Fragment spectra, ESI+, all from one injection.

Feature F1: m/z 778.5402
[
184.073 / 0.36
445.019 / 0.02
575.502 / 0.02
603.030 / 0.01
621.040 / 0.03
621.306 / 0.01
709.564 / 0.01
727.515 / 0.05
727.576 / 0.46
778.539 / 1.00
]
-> Lipid: PC 36:6 (C44H76NO8P, [M+H]+). tR 328 s.
Peak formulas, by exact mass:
- m/z 184.073 C5H15NO4P+
- m/z 778.539 C44H77NO8P+ (precursor)

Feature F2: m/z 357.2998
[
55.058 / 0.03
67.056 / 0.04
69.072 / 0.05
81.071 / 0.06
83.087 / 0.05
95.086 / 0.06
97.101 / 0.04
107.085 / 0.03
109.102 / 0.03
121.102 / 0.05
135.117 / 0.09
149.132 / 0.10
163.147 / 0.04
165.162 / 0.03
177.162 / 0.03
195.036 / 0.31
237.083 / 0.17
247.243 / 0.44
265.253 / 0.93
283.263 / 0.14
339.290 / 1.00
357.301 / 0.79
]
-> Composition C21H41O4+; not identified further. Class: Glycerolipids. tR 182 s.
Peak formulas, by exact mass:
- m/z 81.071 C6H9+
- m/z 83.087 C6H11+
- m/z 95.086 C7H11+
- m/z 121.102 C9H13+
- m/z 135.117 C10H15+
- m/z 149.132 C11H17+
- m/z 247.243 C18H31+
- m/z 265.253 C18H33O+ (loss of C3H8O3)
- m/z 283.263 C18H35O2+ (loss of C3H6O2)
- m/z 339.290 C21H39O3+ (loss of H2O)
- m/z 357.301 C21H41O4+ (precursor)

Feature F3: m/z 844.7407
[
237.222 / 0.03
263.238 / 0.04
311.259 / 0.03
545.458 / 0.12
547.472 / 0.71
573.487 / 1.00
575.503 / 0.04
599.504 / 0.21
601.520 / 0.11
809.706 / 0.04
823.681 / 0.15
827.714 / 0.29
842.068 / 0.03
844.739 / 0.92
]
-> triacylglycerol; TG 50:4; C53H94O6; [M+NH4]+. Sum composition; the individual chains are not resolved. tR 593 s.
Peak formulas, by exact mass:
- m/z 545.458 C35H61O4+
- m/z 547.472 C35H63O4+
- m/z 573.487 C37H65O4+
- m/z 599.504 C39H67O4+
- m/z 601.520 C39H69O4+
- m/z 827.714 C53H95O6+ (loss of NH3)
- m/z 844.739 C53H98NO6+ (precursor)

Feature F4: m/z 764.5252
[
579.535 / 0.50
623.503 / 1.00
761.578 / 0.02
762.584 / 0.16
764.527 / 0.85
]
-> PE 38:6, C43H74NO8P, [M+H]+; phosphatidylethanolamine by its class-specific fragments. Sum composition; the individual chains are not resolved. tR 373 s.
Peak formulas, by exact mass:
- m/z 579.535 C37H71O4+
- m/z 764.527 C43H75NO8P+ (precursor)

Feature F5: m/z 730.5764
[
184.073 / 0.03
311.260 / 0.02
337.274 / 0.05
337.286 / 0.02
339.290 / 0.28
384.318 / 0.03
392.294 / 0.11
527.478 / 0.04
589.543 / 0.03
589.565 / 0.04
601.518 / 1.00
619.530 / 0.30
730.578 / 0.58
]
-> Composition C41H81NO7P+; not identified further. tR 462 s.
Peak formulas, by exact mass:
- m/z 337.274 C21H37O3+
- m/z 339.290 C21H39O3+
- m/z 601.518 C39H69O4+
- m/z 730.578 C41H81NO7P+ (precursor)

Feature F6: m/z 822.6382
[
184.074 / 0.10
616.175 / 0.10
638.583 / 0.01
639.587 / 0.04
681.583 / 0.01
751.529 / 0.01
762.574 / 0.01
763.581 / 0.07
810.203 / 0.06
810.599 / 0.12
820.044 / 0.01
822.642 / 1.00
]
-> Lipid: PC O-40:5 (C48H88NO7P, [M+H]+). tR 452 s.
Peak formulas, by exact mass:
- m/z 184.074 C5H15NO4P+
- m/z 822.642 C48H89NO7P+ (precursor)

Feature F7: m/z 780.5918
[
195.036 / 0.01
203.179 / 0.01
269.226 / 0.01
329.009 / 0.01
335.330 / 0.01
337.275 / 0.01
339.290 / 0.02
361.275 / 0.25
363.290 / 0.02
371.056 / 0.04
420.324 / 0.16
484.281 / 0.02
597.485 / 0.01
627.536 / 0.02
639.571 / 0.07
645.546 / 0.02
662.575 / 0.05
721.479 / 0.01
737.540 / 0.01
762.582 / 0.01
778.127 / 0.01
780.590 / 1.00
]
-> Likely formula C45H82NO7P ([M+H]+, ion C45H83NO7P+). Class: Glycerophospholipids. tR 470 s.
Peak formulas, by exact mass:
- m/z 337.275 C21H37O3+
- m/z 339.290 C21H39O3+
- m/z 361.275 C23H37O3+
- m/z 363.290 C23H39O3+
- m/z 420.324 C22H47NO4P+
- m/z 484.281 C25H43NO6P+
- m/z 627.536 C41H71O4+
- m/z 639.571 C43H75O3+
- m/z 762.582 C45H81NO6P+ (loss of H2O)
- m/z 780.590 C45H83NO7P+ (precursor)

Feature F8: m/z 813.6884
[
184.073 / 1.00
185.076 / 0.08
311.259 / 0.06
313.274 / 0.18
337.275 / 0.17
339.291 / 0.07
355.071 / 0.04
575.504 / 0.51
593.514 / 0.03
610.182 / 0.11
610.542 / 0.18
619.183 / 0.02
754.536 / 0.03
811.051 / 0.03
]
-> Level 3: SM 42:2;O2 | C47H93N2O6P | [M+H]+. Only the total of carbons and double bonds is known. tR 453 s.
Peak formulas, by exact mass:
- m/z 184.073 C5H15NO4P+
- m/z 311.259 C19H35O3+
- m/z 313.274 C19H37O3+
- m/z 337.275 C21H37O3+
- m/z 339.291 C21H39O3+

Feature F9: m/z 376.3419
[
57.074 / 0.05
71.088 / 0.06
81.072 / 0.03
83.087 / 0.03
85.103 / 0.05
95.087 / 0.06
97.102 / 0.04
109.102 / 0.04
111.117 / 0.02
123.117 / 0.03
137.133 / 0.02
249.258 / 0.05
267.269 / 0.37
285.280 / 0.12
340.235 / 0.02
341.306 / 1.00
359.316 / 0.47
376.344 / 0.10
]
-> Likely formula C21H42O4 ([M+NH4]+, ion C21H46NO4+). Class: Glycerolipids. tR 224 s.
Peak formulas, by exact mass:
- m/z 109.102 C8H13+
- m/z 249.258 C18H33+
- m/z 267.269 C18H35O+
- m/z 285.280 C18H37O2+ (loss of C3H9NO2)
- m/z 341.306 C21H41O3+ (loss of H2O + NH3)
- m/z 359.316 C21H43O4+ (loss of NH3)
- m/z 376.344 C21H46NO4+ (precursor)

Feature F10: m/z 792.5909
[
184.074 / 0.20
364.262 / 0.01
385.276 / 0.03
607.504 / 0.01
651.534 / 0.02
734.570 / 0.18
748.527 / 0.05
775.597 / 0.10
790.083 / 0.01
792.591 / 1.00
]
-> [M+H]+ of PC O-38:6, C46H82NO7P (rule-based lipid annotation). Only the total of carbons and double bonds is known. tR 390 s.
Peak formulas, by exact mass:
- m/z 184.074 C5H15NO4P+
- m/z 385.276 C25H37O3+
- m/z 748.527 C43H75NO7P+ (loss of C3H8)
- m/z 792.591 C46H83NO7P+ (precursor)

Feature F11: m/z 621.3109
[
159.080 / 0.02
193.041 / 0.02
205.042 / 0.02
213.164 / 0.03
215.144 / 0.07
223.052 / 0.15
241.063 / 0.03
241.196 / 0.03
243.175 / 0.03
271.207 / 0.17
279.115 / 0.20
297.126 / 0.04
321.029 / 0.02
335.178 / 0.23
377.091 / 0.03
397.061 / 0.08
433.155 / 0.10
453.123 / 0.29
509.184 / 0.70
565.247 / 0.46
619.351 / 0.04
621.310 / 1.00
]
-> Likely formula C33H50O7P2 ([M+H]+, ion C33H51O7P2+). tR 284 s.
Structure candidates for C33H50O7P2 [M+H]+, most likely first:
- CC(C)(C)c1ccc(OP2OCC3(CO2)COP(=O)(Oc2ccc(C(C)(C)C)cc2C(C)(C)C)OC3)c(C(C)(C)C)c1 (30%)
- CC(C)(C)c1ccc(OP2(=O)OCC3(CO2)COP(=O)(c2ccc(C(C)(C)C)cc2C(C)(C)C)OC3)c(C(C)(C)C)c1 (in silico) (4%)
- none of these (66%)
Peak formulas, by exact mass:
- m/z 213.164 C16H21+
- m/z 215.144 C15H19O+
- m/z 223.052 C11H12O3P+
- m/z 241.196 C18H25+
- m/z 243.175 C17H23O+
- m/z 271.207 C19H27O+
- m/z 279.115 C15H20O3P+
- m/z 297.126 C15H22O4P+
- m/z 335.178 C19H28O3P+
- m/z 397.061 C17H19O7P2+
- m/z 433.155 C19H31O7P2+
- m/z 453.123 C21H27O7P2+
- m/z 509.184 C25H35O7P2+
- m/z 565.247 C29H43O7P2+ (loss of C4H8)
- m/z 621.310 C33H51O7P2+ (precursor)

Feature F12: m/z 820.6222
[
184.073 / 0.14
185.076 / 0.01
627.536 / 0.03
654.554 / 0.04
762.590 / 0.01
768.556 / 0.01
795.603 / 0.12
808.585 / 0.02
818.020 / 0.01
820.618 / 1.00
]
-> ether phosphatidylcholine; PC O-40:6; C48H86NO7P; [M+H]+. Sum composition; the individual chains are not resolved. tR 419 s.
Peak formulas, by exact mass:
- m/z 184.073 C5H15NO4P+
- m/z 627.536 C41H71O4+
- m/z 820.618 C48H87NO7P+ (precursor)

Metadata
Species: Mus musculus
Method: QTOF positive mode
Treatment: control diet (maternal)
Material: plasma
Time: 10.5 months of age
Study: Metabolomics Workbench ST000779 - GNPS - Lipidomics pilot project for mice exposure to bisphenol A and high fat diets
